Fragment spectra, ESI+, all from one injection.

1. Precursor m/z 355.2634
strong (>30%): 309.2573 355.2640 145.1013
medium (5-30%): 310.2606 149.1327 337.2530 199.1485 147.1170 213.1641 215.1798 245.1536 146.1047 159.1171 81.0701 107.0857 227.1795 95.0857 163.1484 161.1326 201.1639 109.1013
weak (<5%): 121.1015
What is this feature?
Ion formula C24H35O2+; adduct and structure open. Class: Steroids and steroid derivatives. May be an in-source fragment. (p = 1.00). Retention time: 4.8 min.
Peak formulas, by exact mass: 81.0701 C6H9+; 95.0857 C7H11+; 107.0857 C8H11+; 109.1013 C8H13+; 121.1015 C9H13+; 145.1013 C11H13+; 147.1170 C11H15+; 149.1327 C11H17+; 159.1171 C12H15+; 161.1326 C12H17+; 163.1484 C12H19+; 199.1485 C15H19+; 201.1639 C15H21+; 213.1641 C16H21+; 215.1798 C16H23+; 227.1795 C17H23+; 245.1536 C16H21O2+; 309.2573 C23H33+ (CH2O2 lost); 337.2530 C24H33O+ (H2O lost); 355.2640 precursor

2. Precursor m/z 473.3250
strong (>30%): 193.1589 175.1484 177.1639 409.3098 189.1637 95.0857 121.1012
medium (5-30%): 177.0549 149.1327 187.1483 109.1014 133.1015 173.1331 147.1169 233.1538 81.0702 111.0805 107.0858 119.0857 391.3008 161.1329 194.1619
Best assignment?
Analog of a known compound (C=C(C)C1CCC2(C(=O)O)CCC3(C)C(CCC4C5(C)CCC(=O)C(C)(C)C5C(O)CC43C)C12); mass difference +1.9793, +O -CH2. (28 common, 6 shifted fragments) That gives C29H44O5 ([M+H]+). Treat the relationship as a lead only. Retention time: 5.2 min.
Peak formulas, by exact mass: 81.0702 C6H9+; 95.0857 C7H11+; 107.0858 C8H11+; 109.1014 C8H13+; 111.0805 C7H11O+; 119.0857 C9H11+; 121.1012 C9H13+; 133.1015 C10H13+; 147.1169 C11H15+; 149.1327 C11H17+; 161.1329 C12H17+; 173.1331 C13H17+; 175.1484 C13H19+; 177.1639 C13H21+; 187.1483 C14H19+; 189.1637 C14H21+; 193.1589 C13H21O+; 233.1538 C15H21O2+; 391.3008 C28H39O+ (CH6O4 lost); 409.3098 C28H41O2+ (CH2O2 + H2O lost)

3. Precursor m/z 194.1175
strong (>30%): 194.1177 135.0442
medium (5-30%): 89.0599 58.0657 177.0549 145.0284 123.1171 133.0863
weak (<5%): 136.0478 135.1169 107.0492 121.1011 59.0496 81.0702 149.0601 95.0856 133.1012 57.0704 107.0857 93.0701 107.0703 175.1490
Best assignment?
Ion formula C11H16NO2+; adduct and structure open. (p = 1.00). Retention time: 4.5 min.
Peak formulas, by exact mass: 58.0657 C3H8N+; 59.0496 C3H7O+; 81.0702 C6H9+; 95.0856 C7H11+ (C4H5NO2 lost); 107.0492 C7H7O+ (C4H9NO lost); 121.1011 C9H13+ (C2H3NO2 lost); 123.1171 C9H15+ (C2HNO2 lost); 133.1012 C10H13+ (CH3NO2 lost); 135.0442 C8H7O2+ (C3H9N lost); 135.1169 C10H15+ (CHNO2 lost); 149.0601 C9H9O2+ (C2H7N lost); 194.1177 precursor
Structure candidates for C11H16NO2 [M]+, most likely first: 0.15 (4-carboxyphenyl)methyl-trimethylazanium, C[N+](C)(C)Cc1ccc(C(=O)O)cc1; 0.85 none of these

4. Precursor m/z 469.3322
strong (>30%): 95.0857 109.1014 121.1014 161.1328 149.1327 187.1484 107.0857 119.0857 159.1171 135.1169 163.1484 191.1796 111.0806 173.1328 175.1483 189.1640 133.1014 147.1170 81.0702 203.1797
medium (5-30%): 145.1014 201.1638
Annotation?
Ion formula C30H45O4+; adduct and structure open. Class: Prenol lipids. (p = 1.00). Retention time: 4.9 min.
Peak formulas, by exact mass: 81.0702 C6H9+; 95.0857 C7H11+; 107.0857 C8H11+; 109.1014 C8H13+; 111.0806 C7H11O+; 119.0857 C9H11+; 121.1014 C9H13+; 133.1014 C10H13+; 135.1169 C10H15+; 145.1014 C11H13+; 147.1170 C11H15+; 149.1327 C11H17+; 159.1171 C12H15+; 161.1328 C12H17+; 163.1484 C12H19+; 173.1328 C13H17+; 175.1483 C13H19+; 187.1484 C14H19+; 189.1640 C14H21+; 191.1796 C14H23+; 201.1638 C15H21+; 203.1797 C15H23+

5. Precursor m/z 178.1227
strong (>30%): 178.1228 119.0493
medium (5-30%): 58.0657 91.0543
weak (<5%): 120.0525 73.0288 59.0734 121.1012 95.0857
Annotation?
Ion formula C11H16NO+; adduct and structure open. Class: Benzene and substituted derivatives. (p = 1.00). Retention time: 4.6 min.
Peak formulas, by exact mass: 58.0657 C3H8N+; 91.0543 C7H7+ (C4H9NO lost); 119.0493 C8H7O+ (C3H9N lost); 178.1228 precursor
Structure candidates for C11H16NO [M]+, most likely first: 0.34 (3-formylphenyl)methyl-trimethylazanium, C[N+](C)(C)Cc1cccc(C=O)c1; 0.27 (2-formylphenyl)methyl-trimethylazanium, C[N+](C)(C)Cc1ccccc1C=O; 0.16 trimethyl(phenacyl)azanium, C[N+](C)(C)CC(=O)c1ccccc1; 0.04 (4-formylphenyl)methyl-trimethylazanium, C[N+](C)(C)Cc1ccc(C=O)cc1; 0.19 none of these

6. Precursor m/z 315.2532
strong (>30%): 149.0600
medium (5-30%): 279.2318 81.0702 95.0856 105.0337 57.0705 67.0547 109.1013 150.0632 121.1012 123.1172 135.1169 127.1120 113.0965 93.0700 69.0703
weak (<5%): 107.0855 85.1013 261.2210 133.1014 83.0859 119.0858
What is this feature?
Level 3: C18H34O4 | [M+H]+ | FA 18:1;O2 or isomer. Class: fatty acid. Retention time: 4.5 min.
Peak formulas, by exact mass: 57.0705 C4H9+; 67.0547 C5H7+; 69.0703 C5H9+; 81.0702 C6H9+; 83.0859 C6H11+; 85.1013 C6H13+; 93.0700 C7H9+; 95.0856 C7H11+; 105.0337 C7H5O+; 107.0855 C8H11+; 109.1013 C8H13+; 113.0965 C7H13O+; 119.0858 C9H11+; 121.1012 C9H13+; 123.1172 C9H15+; 133.1014 C10H13+; 135.1169 C10H15+; 261.2210 C18H29O+ (3 H2O lost); 279.2318 C18H31O2+ (2 H2O lost)

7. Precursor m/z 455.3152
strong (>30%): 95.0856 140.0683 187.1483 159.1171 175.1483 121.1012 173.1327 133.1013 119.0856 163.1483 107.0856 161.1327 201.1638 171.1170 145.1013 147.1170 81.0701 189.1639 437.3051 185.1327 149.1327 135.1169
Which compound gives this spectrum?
Ion formula C29H43O4+; adduct and structure open. (p = 1.00). Retention time: 4.7 min.
Peak formulas, by exact mass: 81.0701 C6H9+; 95.0856 C7H11+; 107.0856 C8H11+; 119.0856 C9H11+; 121.1012 C9H13+; 133.1013 C10H13+; 135.1169 C10H15+; 145.1013 C11H13+; 147.1170 C11H15+; 149.1327 C11H17+; 159.1171 C12H15+; 161.1327 C12H17+; 163.1483 C12H19+; 171.1170 C13H15+; 173.1327 C13H17+; 175.1483 C13H19+; 185.1327 C14H17+; 187.1483 C14H19+; 189.1639 C14H21+; 201.1638 C15H21+; 437.3051 C29H41O3+ (H2O lost)

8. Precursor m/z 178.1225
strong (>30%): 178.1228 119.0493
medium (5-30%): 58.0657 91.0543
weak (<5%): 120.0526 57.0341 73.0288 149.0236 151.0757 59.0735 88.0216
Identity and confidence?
Ion formula C11H16NO+; adduct and structure open. Class: Benzene and substituted derivatives. (p = 1.00). Retention time: 4.4 min.
Peak formulas, by exact mass: 57.0341 C3H5O+; 58.0657 C3H8N+; 91.0543 C7H7+ (C4H9NO lost); 119.0493 C8H7O+ (C3H9N lost); 178.1228 precursor
Structure candidates for C11H16NO [M]+, most likely first: 0.34 (3-formylphenyl)methyl-trimethylazanium, C[N+](C)(C)Cc1cccc(C=O)c1; 0.27 (2-formylphenyl)methyl-trimethylazanium, C[N+](C)(C)Cc1ccccc1C=O; 0.16 trimethyl(phenacyl)azanium, C[N+](C)(C)CC(=O)c1ccccc1; 0.04 (4-formylphenyl)methyl-trimethylazanium, C[N+](C)(C)Cc1ccc(C=O)cc1; 0.19 none of these

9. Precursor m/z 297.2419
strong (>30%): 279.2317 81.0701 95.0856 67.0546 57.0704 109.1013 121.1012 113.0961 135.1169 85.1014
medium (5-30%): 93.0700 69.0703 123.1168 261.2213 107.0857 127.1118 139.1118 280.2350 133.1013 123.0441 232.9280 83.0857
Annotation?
Ion formula C18H33O3+; adduct and structure open. (p = 1.00). Retention time: 4.4 min.
Peak formulas, by exact mass: 57.0704 C4H9+; 67.0546 C5H7+; 69.0703 C5H9+; 81.0701 C6H9+; 83.0857 C6H11+; 85.1014 C6H13+; 93.0700 C7H9+; 95.0856 C7H11+; 107.0857 C8H11+; 109.1013 C8H13+; 113.0961 C7H13O+; 121.1012 C9H13+; 123.0441 C7H7O2+; 123.1168 C9H15+; 127.1118 C8H15O+; 133.1013 C10H13+; 135.1169 C10H15+; 139.1118 C9H15O+; 261.2213 C18H29O+ (2 H2O lost); 279.2317 C18H31O2+ (H2O lost)

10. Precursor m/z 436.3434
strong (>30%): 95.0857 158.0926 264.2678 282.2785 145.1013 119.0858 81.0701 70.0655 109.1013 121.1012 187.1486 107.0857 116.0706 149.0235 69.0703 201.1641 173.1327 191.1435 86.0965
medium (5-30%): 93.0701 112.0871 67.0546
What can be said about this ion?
Ion formula C26H46NO4+; adduct and structure open. (p = 0.98). Retention time: 5.0 min.
Peak formulas, by exact mass: 67.0546 C5H7+; 69.0703 C5H9+; 81.0701 C6H9+; 93.0701 C7H9+; 95.0857 C7H11+; 107.0857 C8H11+; 109.1013 C8H13+; 119.0858 C9H11+; 121.1012 C9H13+; 145.1013 C11H13+; 149.0235 C8H5O3+; 173.1327 C13H17+; 187.1486 C14H19+; 191.1435 C13H19O+; 201.1641 C15H21+; 264.2678 C18H34N+; 282.2785 C18H36NO+

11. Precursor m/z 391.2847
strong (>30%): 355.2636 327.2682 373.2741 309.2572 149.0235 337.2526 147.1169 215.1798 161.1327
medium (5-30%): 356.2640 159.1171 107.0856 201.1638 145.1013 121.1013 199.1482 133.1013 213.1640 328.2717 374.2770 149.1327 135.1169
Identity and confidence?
[M+H]+, C24H38O4, CC(CCC(=O)O)C1CCC2C3CCC4CC(O)CCC4(C)C3CC(=O)C12C, 12-Ketolithocholic acid [level 2]. Class: Lipids and lipid-like molecules > Steroids and steroid derivatives. Retention time: 4.5 min.
Peak formulas, by exact mass: 107.0856 C8H11+; 121.1013 C9H13+; 133.1013 C10H13+; 135.1169 C10H15+; 145.1013 C11H13+; 147.1169 C11H15+; 149.1327 C11H17+; 159.1171 C12H15+; 161.1327 C12H17+; 199.1482 C15H19+; 201.1638 C15H21+; 213.1640 C16H21+; 215.1798 C16H23+; 309.2572 C23H33+ (CH6O4 lost); 327.2682 C23H35O+ (CH2O2 + H2O lost); 337.2526 C24H33O+ (3 H2O lost); 355.2636 C24H35O2+ (2 H2O lost); 373.2741 C24H37O3+ (H2O lost)

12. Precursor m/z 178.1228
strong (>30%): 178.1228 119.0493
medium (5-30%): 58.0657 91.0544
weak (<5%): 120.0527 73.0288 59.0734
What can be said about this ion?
Ion formula C11H16NO+; adduct and structure open. Class: Benzene and substituted derivatives. (p = 1.00). Retention time: 4.8 min.
Peak formulas, by exact mass: 58.0657 C3H8N+; 91.0544 C7H7+ (C4H9NO lost); 119.0493 C8H7O+ (C3H9N lost); 178.1228 precursor
Structure candidates for C11H16NO [M]+, most likely first: 0.34 (3-formylphenyl)methyl-trimethylazanium, C[N+](C)(C)Cc1cccc(C=O)c1; 0.27 (2-formylphenyl)methyl-trimethylazanium, C[N+](C)(C)Cc1ccccc1C=O; 0.16 trimethyl(phenacyl)azanium, C[N+](C)(C)CC(=O)c1ccccc1; 0.04 (4-formylphenyl)methyl-trimethylazanium, C[N+](C)(C)Cc1ccc(C=O)cc1; 0.19 none of these

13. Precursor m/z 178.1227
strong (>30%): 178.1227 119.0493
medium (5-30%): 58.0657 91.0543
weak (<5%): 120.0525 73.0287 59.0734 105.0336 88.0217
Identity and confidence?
Ion formula C11H16NO+; adduct and structure open. Class: Benzene and substituted derivatives. (p = 1.00). Retention time: 5.1 min.
Peak formulas, by exact mass: 58.0657 C3H8N+; 91.0543 C7H7+ (C4H9NO lost); 119.0493 C8H7O+ (C3H9N lost); 178.1227 precursor
Structure candidates for C11H16NO [M]+, most likely first: 0.34 (3-formylphenyl)methyl-trimethylazanium, C[N+](C)(C)Cc1cccc(C=O)c1; 0.27 (2-formylphenyl)methyl-trimethylazanium, C[N+](C)(C)Cc1ccccc1C=O; 0.16 trimethyl(phenacyl)azanium, C[N+](C)(C)CC(=O)c1ccccc1; 0.04 (4-formylphenyl)methyl-trimethylazanium, C[N+](C)(C)Cc1ccc(C=O)cc1; 0.19 none of these

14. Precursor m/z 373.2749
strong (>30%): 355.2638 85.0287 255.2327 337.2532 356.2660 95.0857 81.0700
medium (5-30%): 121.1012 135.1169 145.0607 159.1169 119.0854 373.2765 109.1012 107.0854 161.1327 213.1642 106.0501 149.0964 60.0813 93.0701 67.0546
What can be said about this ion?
Ion formula C24H37O3+; adduct and structure open. May be an in-source fragment. (p = 0.98). Retention time: 5.0 min.
Peak formulas, by exact mass: 67.0546 C5H7+; 81.0700 C6H9+; 85.0287 C4H5O2+; 93.0701 C7H9+; 95.0857 C7H11+; 107.0854 C8H11+; 109.1012 C8H13+; 119.0854 C9H11+; 121.1012 C9H13+; 135.1169 C10H15+; 149.0964 C10H13O+; 159.1169 C12H15+; 161.1327 C12H17+; 213.1642 C16H21+; 255.2327 C16H31O2+; 337.2532 C24H33O+ (2 H2O lost); 355.2638 C24H35O2+ (H2O lost); 373.2765 precursor

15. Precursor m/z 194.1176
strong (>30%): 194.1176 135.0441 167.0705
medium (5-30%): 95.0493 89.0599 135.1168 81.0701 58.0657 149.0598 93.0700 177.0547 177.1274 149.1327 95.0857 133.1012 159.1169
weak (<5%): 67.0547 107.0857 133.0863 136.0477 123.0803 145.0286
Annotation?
Ion formula C11H16NO2+; adduct and structure open. (p = 0.97). Retention time: 4.9 min.
Peak formulas, by exact mass: 58.0657 C3H8N+; 67.0547 C5H7+; 81.0701 C6H9+; 93.0700 C7H9+; 95.0493 C6H7O+ (C5H9NO lost); 95.0857 C7H11+ (C4H5NO2 lost); 107.0857 C8H11+ (C3H5NO2 lost); 123.0803 C8H11O+ (C3H5NO lost); 133.1012 C10H13+ (CH3NO2 lost); 135.0441 C8H7O2+ (C3H9N lost); 135.1168 C10H15+ (CHNO2 lost); 149.0598 C9H9O2+ (C2H7N lost); 194.1176 precursor

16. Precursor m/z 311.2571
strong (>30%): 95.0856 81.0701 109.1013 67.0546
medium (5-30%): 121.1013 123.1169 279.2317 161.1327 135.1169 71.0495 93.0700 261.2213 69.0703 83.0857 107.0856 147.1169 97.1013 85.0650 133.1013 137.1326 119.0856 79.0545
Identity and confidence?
Ion formula C19H35O3+; adduct and structure open. Class: Fatty Acyls. (p = 1.00). Retention time: 5.2 min.
Peak formulas, by exact mass: 67.0546 C5H7+; 69.0703 C5H9+; 71.0495 C4H7O+; 79.0545 C6H7+; 81.0701 C6H9+; 83.0857 C6H11+; 85.0650 C5H9O+; 93.0700 C7H9+; 95.0856 C7H11+; 97.1013 C7H13+; 107.0856 C8H11+; 109.1013 C8H13+; 119.0856 C9H11+; 121.1013 C9H13+; 123.1169 C9H15+; 133.1013 C10H13+; 135.1169 C10H15+; 137.1326 C10H17+; 147.1169 C11H15+; 161.1327 C12H17+; 261.2213 C18H29O+ (CH6O2 lost); 279.2317 C18H31O2+ (CH4O lost)

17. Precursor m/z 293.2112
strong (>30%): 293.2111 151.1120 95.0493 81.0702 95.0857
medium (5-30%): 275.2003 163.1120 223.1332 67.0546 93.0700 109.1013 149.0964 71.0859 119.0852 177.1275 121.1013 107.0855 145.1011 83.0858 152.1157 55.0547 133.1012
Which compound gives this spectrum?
Ion formula C18H29O3+; adduct and structure open. (p = 1.00). Retention time: 5.1 min.
Peak formulas, by exact mass: 55.0547 C4H7+; 67.0546 C5H7+; 71.0859 C5H11+; 81.0702 C6H9+; 83.0858 C6H11+; 93.0700 C7H9+; 95.0493 C6H7O+; 95.0857 C7H11+; 107.0855 C8H11+; 109.1013 C8H13+; 119.0852 C9H11+; 121.1013 C9H13+; 133.1012 C10H13+; 145.1011 C11H13+; 149.0964 C10H13O+; 151.1120 C10H15O+; 163.1120 C11H15O+; 177.1275 C12H17O+; 223.1332 C13H19O3+ (C5H10 lost); 275.2003 C18H27O2+ (H2O lost); 293.2111 precursor

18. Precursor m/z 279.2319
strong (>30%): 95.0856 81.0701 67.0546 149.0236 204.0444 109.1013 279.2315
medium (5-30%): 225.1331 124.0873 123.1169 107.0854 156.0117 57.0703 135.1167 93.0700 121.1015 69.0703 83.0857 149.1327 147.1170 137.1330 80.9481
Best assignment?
Ion formula C18H31O2+; adduct and structure open. (p = 1.00). Retention time: 4.6 min.
Peak formulas, by exact mass: 57.0703 C4H9+; 67.0546 C5H7+; 69.0703 C5H9+; 81.0701 C6H9+; 83.0857 C6H11+; 93.0700 C7H9+; 95.0856 C7H11+; 107.0854 C8H11+; 109.1013 C8H13+; 121.1015 C9H13+; 123.1169 C9H15+; 135.1167 C10H15+; 137.1330 C10H17+; 147.1170 C11H15+; 149.1327 C11H17+; 279.2315 precursor

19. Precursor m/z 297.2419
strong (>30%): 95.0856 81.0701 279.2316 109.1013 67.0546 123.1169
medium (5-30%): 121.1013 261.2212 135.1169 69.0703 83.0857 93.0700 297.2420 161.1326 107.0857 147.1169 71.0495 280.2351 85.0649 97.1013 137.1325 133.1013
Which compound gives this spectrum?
Ion formula C18H33O3+; adduct and structure open. (p = 1.00). Retention time: 4.7 min.
Peak formulas, by exact mass: 67.0546 C5H7+; 69.0703 C5H9+; 71.0495 C4H7O+; 81.0701 C6H9+; 83.0857 C6H11+; 85.0649 C5H9O+; 93.0700 C7H9+; 95.0856 C7H11+; 97.1013 C7H13+; 107.0857 C8H11+; 109.1013 C8H13+; 121.1013 C9H13+; 123.1169 C9H15+; 133.1013 C10H13+; 135.1169 C10H15+; 137.1325 C10H17+; 147.1169 C11H15+; 161.1326 C12H17+; 261.2212 C18H29O+ (2 H2O lost); 279.2316 C18H31O2+ (H2O lost); 297.2420 precursor

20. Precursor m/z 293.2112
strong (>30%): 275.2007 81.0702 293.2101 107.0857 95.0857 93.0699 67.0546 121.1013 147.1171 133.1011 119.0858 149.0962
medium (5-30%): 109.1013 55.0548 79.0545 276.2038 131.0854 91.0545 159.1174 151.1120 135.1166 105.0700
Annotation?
Ion formula C18H29O3+; adduct and structure open. Class: Fatty Acyls. (p = 1.00). Retention time: 4.6 min.
Peak formulas, by exact mass: 55.0548 C4H7+; 67.0546 C5H7+; 79.0545 C6H7+; 81.0702 C6H9+; 91.0545 C7H7+; 93.0699 C7H9+; 95.0857 C7H11+; 105.0700 C8H9+; 107.0857 C8H11+; 109.1013 C8H13+; 119.0858 C9H11+; 121.1013 C9H13+; 131.0854 C10H11+; 133.1011 C10H13+; 135.1166 C10H15+; 147.1171 C11H15+; 149.0962 C10H13O+; 151.1120 C10H15O+; 159.1174 C12H15+; 275.2007 C18H27O2+ (H2O lost); 293.2101 precursor

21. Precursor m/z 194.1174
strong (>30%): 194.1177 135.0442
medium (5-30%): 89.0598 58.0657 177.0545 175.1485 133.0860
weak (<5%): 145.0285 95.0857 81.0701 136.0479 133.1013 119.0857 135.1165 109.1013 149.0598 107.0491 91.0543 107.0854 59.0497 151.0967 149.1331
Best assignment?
Ion formula C11H16NO2+; adduct and structure open. (p = 1.00). Retention time: 4.7 min.
Peak formulas, by exact mass: 58.0657 C3H8N+; 81.0701 C6H9+; 95.0857 C7H11+ (C4H5NO2 lost); 109.1013 C8H13+ (C3H3NO2 lost); 119.0857 C9H11+ (C2H5NO2 lost); 133.1013 C10H13+ (CH3NO2 lost); 135.0442 C8H7O2+ (C3H9N lost); 135.1165 C10H15+ (CHNO2 lost); 149.0598 C9H9O2+ (C2H7N lost); 194.1177 precursor
Structure candidates for C11H16NO2 [M]+, most likely first: 0.15 (4-carboxyphenyl)methyl-trimethylazanium, C[N+](C)(C)Cc1ccc(C(=O)O)cc1; 0.85 none of these

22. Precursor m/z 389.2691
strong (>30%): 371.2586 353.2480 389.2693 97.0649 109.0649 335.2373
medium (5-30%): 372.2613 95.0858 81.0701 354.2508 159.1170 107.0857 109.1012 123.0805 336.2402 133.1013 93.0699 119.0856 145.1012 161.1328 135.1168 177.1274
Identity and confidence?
Ion formula C24H37O4+; adduct and structure open. Class: Steroids and steroid derivatives. (p = 1.00). Retention time: 4.6 min.
Peak formulas, by exact mass: 81.0701 C6H9+; 93.0699 C7H9+; 95.0858 C7H11+; 97.0649 C6H9O+; 107.0857 C8H11+; 109.0649 C7H9O+; 109.1012 C8H13+; 119.0856 C9H11+; 123.0805 C8H11O+; 133.1013 C10H13+; 135.1168 C10H15+; 145.1012 C11H13+; 159.1170 C12H15+; 161.1328 C12H17+; 177.1274 C12H17O+; 335.2373 C24H31O+ (3 H2O lost); 353.2480 C24H33O2+ (2 H2O lost); 371.2586 C24H35O3+ (H2O lost); 389.2693 precursor

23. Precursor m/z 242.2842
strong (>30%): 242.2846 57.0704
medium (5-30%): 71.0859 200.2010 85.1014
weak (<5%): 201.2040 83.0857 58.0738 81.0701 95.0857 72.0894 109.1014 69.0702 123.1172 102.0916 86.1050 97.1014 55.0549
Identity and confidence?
Ion formula C16H36N+; adduct and structure open. Class: Organonitrogen compounds. (p = 1.00). Retention time: 5.1 min.
Peak formulas, by exact mass: 57.0704 C4H9+; 71.0859 C5H11+; 83.0857 C6H11+; 85.1014 C6H13+; 242.2846 precursor

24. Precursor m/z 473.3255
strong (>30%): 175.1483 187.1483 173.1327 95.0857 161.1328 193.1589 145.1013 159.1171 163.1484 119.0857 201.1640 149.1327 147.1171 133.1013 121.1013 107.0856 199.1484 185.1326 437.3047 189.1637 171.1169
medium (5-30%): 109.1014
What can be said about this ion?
Ion C29H45O5+, likely [M+H]+ of C29H44O5; structure open. (p = 0.91). Retention time: 4.7 min.
Peak formulas, by exact mass: 95.0857 C7H11+; 107.0856 C8H11+; 109.1014 C8H13+; 119.0857 C9H11+; 121.1013 C9H13+; 133.1013 C10H13+; 145.1013 C11H13+; 147.1171 C11H15+; 149.1327 C11H17+; 159.1171 C12H15+; 161.1328 C12H17+; 163.1484 C12H19+; 171.1169 C13H15+; 173.1327 C13H17+; 175.1483 C13H19+; 185.1326 C14H17+; 187.1483 C14H19+; 189.1637 C14H21+; 193.1589 C13H21O+; 199.1484 C15H19+; 201.1640 C15H21+; 437.3047 C29H41O3+ (2 H2O lost)

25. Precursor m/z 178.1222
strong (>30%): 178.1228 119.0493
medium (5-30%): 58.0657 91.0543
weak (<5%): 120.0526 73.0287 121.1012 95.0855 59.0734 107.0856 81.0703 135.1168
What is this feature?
Ion formula C11H16NO+; adduct and structure open. Class: Benzene and substituted derivatives. (p = 1.00). Retention time: 5.0 min.
Peak formulas, by exact mass: 58.0657 C3H8N+; 91.0543 C7H7+ (C4H9NO lost); 95.0855 C7H11+ (C4H5NO lost); 119.0493 C8H7O+ (C3H9N lost); 121.1012 C9H13+ (C2H3NO lost); 178.1228 precursor
Structure candidates for C11H16NO [M]+, most likely first: 0.34 (3-formylphenyl)methyl-trimethylazanium, C[N+](C)(C)Cc1cccc(C=O)c1; 0.27 (2-formylphenyl)methyl-trimethylazanium, C[N+](C)(C)Cc1ccccc1C=O; 0.16 trimethyl(phenacyl)azanium, C[N+](C)(C)CC(=O)c1ccccc1; 0.04 (4-formylphenyl)methyl-trimethylazanium, C[N+](C)(C)Cc1ccc(C=O)cc1; 0.19 none of these

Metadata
Sample origin: Mus musculus
Instrument: QExactive
Run details: material: feces; strain: DBA/2J; time: 2 weeks
Data set: Mouse Paroxetine administration
Tags: fecal metabolome, paroxetine, mouse
MassIVE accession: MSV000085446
